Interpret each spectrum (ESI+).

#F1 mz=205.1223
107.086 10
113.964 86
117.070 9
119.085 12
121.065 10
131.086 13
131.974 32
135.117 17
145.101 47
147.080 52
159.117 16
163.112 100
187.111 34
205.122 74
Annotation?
Composition C13H17O2+; not identified further. Confidence 0.99. Retention time: 315 s.
Annotated peaks: 107.086: C8H11+ (C5H6O2 lost); 117.070: C9H9+ (C4H8O2 lost); 119.085: C9H11+ (C4H6O2 lost); 121.065: C8H9O+ (C5H8O lost); 131.086: C10H11+ (C3H6O2 lost); 135.117: C10H15+ (C3H2O2 lost); 145.101: C11H13+ (C2H4O2 lost); 147.080: C10H11O+ (C3H6O lost); 159.117: C12H15+ (CH2O2 lost); 163.112: C11H15O+ (C2H2O lost); 187.111: C13H15O+ (H2O lost); 205.122: C13H17O2+ precursor

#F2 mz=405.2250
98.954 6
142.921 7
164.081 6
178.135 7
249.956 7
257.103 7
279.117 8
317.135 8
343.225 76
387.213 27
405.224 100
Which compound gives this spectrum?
Composition C21H34NaO6+; not identified further. Confidence 0.91. Retention time: 342 s.
Annotated peaks: 257.103: C12H17O6+; 317.135: C16H22NaO5+ (C5H12O lost); 343.225: C20H32NaO3+ (CH2O3 lost); 387.213: C21H32NaO5+ (H2O lost); 405.224: C21H34NaO6+ precursor

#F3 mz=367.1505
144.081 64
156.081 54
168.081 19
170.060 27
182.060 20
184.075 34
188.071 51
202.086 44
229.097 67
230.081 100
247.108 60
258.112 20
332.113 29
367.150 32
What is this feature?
Tentative: 1-beta-D-Glucopyranosyl-L-tryptophan (C17H22N2O7, [M+H]+), NC(Cc1cn(C2OC(CO)C(O)C(O)C2O)c2ccccc12)C(=O)O, or a close isomer. Retention time: 27 s.
Annotated peaks: 144.081: C10H10N+; 156.081: C11H10N+; 168.081: C12H10N+; 170.060: C11H8NO+; 182.060: C12H8NO+; 184.075: C12H10NO+; 188.071: C11H10NO2+; 202.086: C12H12NO2+; 229.097: C13H13N2O2+; 230.081: C13H12NO3+; 258.112: C15H16NO3+; 332.113: C17H18NO6+ (H2O + NH3 lost); 367.150: C17H23N2O7+ precursor

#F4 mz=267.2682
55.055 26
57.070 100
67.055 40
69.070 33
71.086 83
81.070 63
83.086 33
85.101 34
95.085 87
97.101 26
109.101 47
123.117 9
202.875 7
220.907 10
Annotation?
Composition C18H35O+; not identified further. Class: Fatty Acyls. Confidence 1.00. Retention time: 506 s.
Annotated peaks: 55.055: C4H7+; 57.070: C4H9+; 67.055: C5H7+; 69.070: C5H9+; 71.086: C5H11+; 81.070: C6H9+; 83.086: C6H11+; 85.101: C6H13+; 95.085: C7H11+; 97.101: C7H13+; 109.101: C8H13+; 123.117: C9H15+

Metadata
Species: Mus musculus
Instrument: Q Exactive
Preparation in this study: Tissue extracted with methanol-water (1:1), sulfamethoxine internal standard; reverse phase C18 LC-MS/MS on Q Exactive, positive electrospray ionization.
Sample metadata: extract: methanol-water (1:1); sex: female; method: C18 reverse phase, positive ESI, Q Exactive; material: uterus
Data set: ABX 3D Mouse Plates 17-21
